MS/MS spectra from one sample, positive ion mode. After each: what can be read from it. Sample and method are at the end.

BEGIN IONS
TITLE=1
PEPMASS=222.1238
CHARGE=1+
148.0759 33 C9H10NO+
149.0835 130 C9H11NO+•
150.0913 23
162.0914 47 C10H12NO+
165.0784 88 C9H11NO2+•
176.0708 46 C10H10NO2+
176.1064 64
176.1434 23
178.0856 79
180.1020 579 C10H14NO2+
190.0883 59
190.1224 27
204.1018 136
204.1387 37
205.0981 73 C11H13N2O2+
206.0923 74 C10H12N3O2+
207.1005 68 C10H13N3O2+•
222.1229 999 C11H16N3O2+ (precursor)
END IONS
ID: Ion C11H16N3O2+, likely [M+H]+ of C11H15N3O2; structure open. Confidence 0.94. RT 2.1 min.
Structure candidates for C11H15N3O2 [M+H]+, most likely first: 7,8-dimethoxy-4,5-dihydro-1H-1,3-benzodiazepin-2-amine, COc1cc2c(cc1OC)NC(N)=NCC2 0.43 | 5-(3,4-dimethoxyphenyl)-4,5-dihydro-1H-imidazol-2-amine, COc1ccc(C2CN=C(N)N2)cc1OC 0.12 | 6,7-dimethoxy-N-methyl-3,4-dihydro-1H-quinazolin-2-imine, CN=C1NCc2cc(OC)c(OC)cc2N1 0.03 | not listed 0.42

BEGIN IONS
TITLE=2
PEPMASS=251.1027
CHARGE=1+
131.0855 95 C10H11+
135.0807 84 C9H11O+
136.0755 87 C8H10NO+
138.0547 100 C7H8NO2+
145.0647 81 C10H9O+
159.0806 113 C11H11O+
161.0960 87 C11H13O+
163.0751 97 C10H11O2+
177.0896 75
187.0752 74
188.1069 99
215.0826 323 C12H11N2O2+
215.1178 75
219.0767 163 C11H11N2O3+
219.1126 151
233.0918 787 C12H13N2O3+
233.1285 197
251.1026 999 C12H15N2O4+ (precursor)
END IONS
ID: Ion formula C12H15N2O4+; adduct and structure open. Confidence 0.98. RT 2.1 min.

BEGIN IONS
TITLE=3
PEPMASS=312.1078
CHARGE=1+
74.0971 999 C4H12N+
96.0810 348 C6H10N+
133.1012 360 C10H13+
176.1075 232 C11H14NO+
177.0912 378 C11H13O2+
192.1015 236
204.1017 272 C12H14NO2+
206.0818 397 C11H12NO3+
220.0980 494 C12H14NO3+
221.0429 250
234.0751 262
248.0918 847 C13H14NO4+
252.0876 224 C12H14NO5+
266.1019 696
276.0871 383 C14H14NO5+
294.0976 668 C14H16NO6+
294.1340 335
312.1069 478 C14H18NO7+ (precursor)
END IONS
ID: Ion formula C14H18NO7+; adduct and structure open. Confidence 1.00. RT 2.1 min.

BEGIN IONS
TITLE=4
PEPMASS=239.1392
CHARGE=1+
89.0604 71
107.0859 37 C8H11+
119.0855 36 C9H11+
121.0644 34 C8H9O+
122.0967 67 C8H12N+
123.0805 39 C8H11O+
124.1124 195 C8H14N+
147.0800 45 C10H11O+
150.0916 46 C9H12NO+
151.0752 37 C9H11O2+
153.0660 185 C7H9N2O2+
175.0753 49 C11H11O2+
176.1076 44 C11H14NO+
177.1023 52 C10H13N2O+
193.0847 43
194.1179 45 C11H16NO2+
221.1285 85 C12H17N2O2+
239.1392 999 C12H19N2O3+ (precursor)
END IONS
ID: Ion C12H19N2O3+, likely [M+H]+ of C12H18N2O3; structure open. Confidence 0.75. RT 2.1 min.

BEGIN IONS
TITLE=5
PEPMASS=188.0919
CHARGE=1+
68.0502 44 C4H6N+
72.0451 34
82.0291 50 C4H4NO+
84.0446 22
86.0607 251 C4H8NO+
96.0449 253 C5H6NO+
114.0553 458 C5H8NO2+
128.0708 999 C6H10NO2+
129.0549 25
142.0317 29
142.0500 43 C6H8NO3+
142.0864 61 C7H12NO2+
146.0813 758 C6H12NO3+
149.0447 45
156.0656 274 C7H10NO3+
167.0557 179
170.0807 27
188.0909 64 C8H14NO4+ (precursor)
END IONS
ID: Ion C8H14NO4+, likely [M+H]+ of C8H13NO4; structure open. Confidence 0.89. RT 2.1 min.
Structure candidates for C8H13NO4 [M+H]+, most likely first: methyl (2S,4R)-1-acetyl-4-hydroxypyrrolidine-2-carboxylate, COC(=O)C1CC(O)CN1C(C)=O 0.09 | methyl (Z)-2-acetamido-4-methoxybut-2-enoate, COCC=C(NC(C)=O)C(=O)OC 0.06 | not listed 0.85

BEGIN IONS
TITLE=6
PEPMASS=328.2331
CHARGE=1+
74.0970 124
87.0446 23
89.0603 999 C4H9O2+
133.0861 510 C6H13O3+
175.0753 22
177.1125 171 C8H17O4+
195.1224 25
218.0832 25
222.0759 23
227.0227 26
229.0013 116
239.1483 31
264.0865 32
282.0960 28
283.1750 235 C12H27O7+
292.0819 20
310.0924 31
310.1305 39
END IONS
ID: Ion C14H34NO7+, likely [M+NH4]+ of C14H30O7; structure open. Likely class: Organooxygen compounds. Confidence 0.91. RT 2.2 min.
Structure candidates for C14H30O7 [M+NH4]+, most likely first: CCOCCOCCOCCOCCOCCOCCO 0.48 | CCC(O)COCCOCCOCCOCCOCCO 0.03 | not listed 0.49

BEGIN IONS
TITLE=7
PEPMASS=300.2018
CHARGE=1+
74.0971 30
87.0449 16
89.0603 999 C4H9O2+ from *CCOCCO
100.1126 14
107.0709 19
133.0862 421 C6H13O3+ from *CCOCCOCCO
177.1119 76
192.1034 13
195.1231 18
208.0983 14
222.0766 13
227.1763 15
236.0944 18
239.1488 15
254.1024 20
264.0881 15
282.0965 30
283.1750 103 C12H27O7+
END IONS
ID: C12H26O7, seen as [M+NH4]+; assigned to Hexaethylene glycol, OCCOCCOCCOCCOCCOCCO. Likely class: Organooxygen compounds. Confidence 0.94. RT 2.2 min.
Structure candidates for C12H26O7 [M+NH4]+, most likely first: Hexaethylene glycol, OCCOCCOCCOCCOCCOCCO 0.94 | not listed 0.06

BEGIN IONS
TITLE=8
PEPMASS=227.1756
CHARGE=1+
55.0550 49 C4H7+
83.0861 65 C6H11+
100.1124 999 C6H14N+
117.1390 11
139.0867 12
209.1649 162 C12H21N2O+
227.1754 174 C12H23N2O2+ (precursor)
END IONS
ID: Ion formula C12H23N2O2+; adduct and structure open. Confidence 1.00. RT 2.2 min.

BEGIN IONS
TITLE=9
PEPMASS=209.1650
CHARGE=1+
55.0550 250 C4H7+
82.0657 224 C5H8N+
83.0861 367 C6H11+
84.0814 60 C5H10N+
96.0449 51 C5H6NO+
100.1125 999 C6H14N+
107.0860 20
110.0604 174 C6H8NO+
121.0649 21
124.0760 23
127.0867 89 C6H11N2O+
128.0709 38
135.0809 26
139.0866 196 C7H11N2O+
163.0746 36
164.1072 55 C10H14NO+
192.1025 29
209.1649 665 C12H21N2O+ (precursor)
END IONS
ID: Ion formula C12H21N2O+; adduct and structure open. Confidence 1.00. RT 2.2 min.

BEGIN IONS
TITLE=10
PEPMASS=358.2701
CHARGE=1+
74.0971 162 C4H12N+
83.0858 46 C6H11+
96.0814 32
100.1125 892 C6H14N+
114.0917 882 C6H12NO+
117.1389 48 C6H17N2+
209.1652 172 C12H21N2O+
213.1971 34
219.0478 54
224.1283 32
226.1914 41 C12H24N3O+
227.1763 80 C12H23N2O2+
242.1396 37 C12H20NO4+
276.0883 36
322.0932 35
322.2501 40 C18H32N3O2+
340.2601 91 C18H34N3O3+
358.2694 999 C18H36N3O4+ (precursor)
END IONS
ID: Ion C18H36N3O4+, likely [M+H]+ of C18H35N3O4; structure open. Likely class: Fatty Acyls. Confidence 0.95. RT 2.2 min.
Structure candidates for C18H35N3O4 [M+H]+, most likely first: 6-[6-(6-aminohexanoylamino)hexanoylamino]hexanoic acid, NCCCCCC(=O)NCCCCCC(=O)NCCCCCC(=O)O 0.06 | NCCCCCCNC(=O)CCCCC(=O)NCCCCCC(=O)O (in silico) 0.05 | not listed 0.89

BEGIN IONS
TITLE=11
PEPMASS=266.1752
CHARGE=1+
174.0913 29
176.1071 31 C11H14NO+
178.1591 490 C12H20N+
192.1018 37 C11H14NO2+
194.1176 49 C11H16NO2+
202.0884 16
204.1016 33 C12H14NO2+
206.1157 18
206.1531 18
220.0962 50
220.1339 27 C13H18NO2+
220.1700 21 C14H22NO+
222.1115 23
234.1125 264
248.0915 95
248.1277 47
248.1653 19
266.1747 999 C15H24NO3+ (precursor)
END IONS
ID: Ion formula C15H24NO3+; adduct and structure open. Confidence 0.99. RT 2.3 min.

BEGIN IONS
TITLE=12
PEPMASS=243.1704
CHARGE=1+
81.0705 200 C6H9+
82.0657 20
83.0498 23
85.0653 35
98.0969 410 C6H12N+
99.0809 143 C6H11O+
100.0762 132 C5H10NO+
111.0444 113 C6H7O2+
114.0916 31
116.1074 231 C6H14NO+
128.0708 145 C6H10NO2+
142.0870 22
164.1434 44 C11H18N+
197.0969 19
198.1490 999 C11H20NO2+
208.1338 35
226.1439 972 C12H20NO3+
243.1724 20 C12H23N2O3+ (precursor)
END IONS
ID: Ion formula C12H23N2O3+; adduct and structure open. Confidence 1.00. RT 2.3 min.

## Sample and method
Source given for the study: environmental samples
Mass spectrometer: Q Exactive HF
Preparation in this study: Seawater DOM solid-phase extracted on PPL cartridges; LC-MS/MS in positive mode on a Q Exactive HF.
Setting: incubation experiment E1
Material: seawater dissolved organic matter
Extract: PPL solid-phase extraction
Method: LC-MS/MS positive mode, Q Exactive HF
Dataset: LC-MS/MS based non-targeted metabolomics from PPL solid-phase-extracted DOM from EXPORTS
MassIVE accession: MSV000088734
